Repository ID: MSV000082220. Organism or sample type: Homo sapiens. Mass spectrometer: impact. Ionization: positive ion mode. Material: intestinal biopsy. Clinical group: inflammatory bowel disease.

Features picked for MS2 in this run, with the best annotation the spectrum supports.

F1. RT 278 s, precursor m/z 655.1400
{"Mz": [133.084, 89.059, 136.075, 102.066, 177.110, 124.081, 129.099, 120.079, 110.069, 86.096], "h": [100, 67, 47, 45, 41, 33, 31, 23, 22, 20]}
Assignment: Formula only (level 4): C24H25F2N8O10P, [M+H]+.
Annotated peaks: m/z 86.096 C5H12N+ | m/z 89.059 C4H9O2+ | m/z 110.069 C5H8N3+ | m/z 133.084 C6H13O3+ | m/z 177.110 C8H17O4+

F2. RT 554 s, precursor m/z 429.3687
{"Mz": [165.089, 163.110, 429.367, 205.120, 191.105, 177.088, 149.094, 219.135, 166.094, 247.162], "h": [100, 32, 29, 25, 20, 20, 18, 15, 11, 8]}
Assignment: The ion is C29H49O2+.
Chance of each structure for C29H48O2 [M+H]+: Cc1c(C)c2c(c(C)c1O)CCC(C)(C=CCC(C)CCCC(C)CCCC(C)C)O2 0.26 | not listed 0.74
Annotated peaks: m/z 149.094 C10H13O+ | m/z 163.110 C11H15O+ | m/z 165.089 C10H13O2+ | m/z 191.105 C12H15O2+ | m/z 205.120 C13H17O2+ | m/z 429.367 C29H49O2+ precursor

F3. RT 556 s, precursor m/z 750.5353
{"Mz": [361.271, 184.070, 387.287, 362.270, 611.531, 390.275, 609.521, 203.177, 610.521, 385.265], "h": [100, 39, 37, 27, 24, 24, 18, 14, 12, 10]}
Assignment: The ion is C43H77NO7P+.
Annotated peaks: m/z 203.177 C15H23+ | m/z 361.271 C23H37O3+ | m/z 387.287 C25H39O3+ | m/z 390.275 C27H36NO+ | m/z 611.531 C41H71O3+

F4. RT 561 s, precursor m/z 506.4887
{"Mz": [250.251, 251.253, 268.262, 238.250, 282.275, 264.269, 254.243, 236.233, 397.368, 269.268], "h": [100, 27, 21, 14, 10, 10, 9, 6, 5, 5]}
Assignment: C33H64NO2+; most likely C33H65NO3 as [M+H-H2O]+. No structure assigned.
Annotated peaks: m/z 238.250 C16H32N+ | m/z 250.251 C17H32N+ | m/z 268.262 C17H34NO+

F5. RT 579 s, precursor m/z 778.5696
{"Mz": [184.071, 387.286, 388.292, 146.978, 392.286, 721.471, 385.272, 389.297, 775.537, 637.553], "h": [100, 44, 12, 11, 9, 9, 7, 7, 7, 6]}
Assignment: The ion is C45H81NO7P+.
Annotated peaks: m/z 184.071 C5H15NO4P+ | m/z 387.286 C25H39O3+

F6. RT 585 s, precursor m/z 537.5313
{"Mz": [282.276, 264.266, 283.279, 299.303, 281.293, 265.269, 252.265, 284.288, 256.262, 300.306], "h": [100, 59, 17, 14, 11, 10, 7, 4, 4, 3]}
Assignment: Ion formula probably C34H69N2O2+.
Chance of each structure for C34H68N2O2 [M+H]+: N-[2-(hexadecanoylamino)ethyl]hexadecanamide, CCCCCCCCCCCCCCCC(=O)NCCNC(=O)CCCCCCCCCCCCCCC 0.33 | N-(2-aminoethyl)-N-hexadecanoylhexadecanamide, CCCCCCCCCCCCCCCC(=O)N(CCN)C(=O)CCCCCCCCCCCCCCC 0.04 | not listed 0.63
Annotated peaks: m/z 252.265 C17H34N+ | m/z 264.266 C18H34N+ | m/z 281.293 C18H37N2+ | m/z 282.276 C18H36NO+ | m/z 299.303 C18H39N2O+

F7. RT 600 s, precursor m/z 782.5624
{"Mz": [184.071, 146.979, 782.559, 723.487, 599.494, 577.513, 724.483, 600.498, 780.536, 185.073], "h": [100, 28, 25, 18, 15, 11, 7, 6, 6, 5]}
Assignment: The ion is C42H82NNaO8P+. Class: Glycerophospholipids.
Annotated peaks: m/z 723.487 C39H73NaO8P+ (loss of C3H9N) | m/z 724.483 C38H72NNaO8P+ (loss of C4H10) | m/z 782.559 C42H82NNaO8P+ precursor

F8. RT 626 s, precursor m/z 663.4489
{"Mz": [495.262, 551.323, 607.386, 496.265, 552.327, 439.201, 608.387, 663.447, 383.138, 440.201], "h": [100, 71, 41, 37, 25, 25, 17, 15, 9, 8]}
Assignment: The ion is C42H64O4P+. Class: Organic phosphoric acids and derivatives.
Annotated peaks: m/z 383.138 C22H24O4P+ | m/z 495.262 C30H40O4P+ | m/z 551.323 C34H48O4P+ | m/z 607.386 C38H56O4P+ (loss of C4H8) | m/z 663.447 C42H64O4P+ precursor
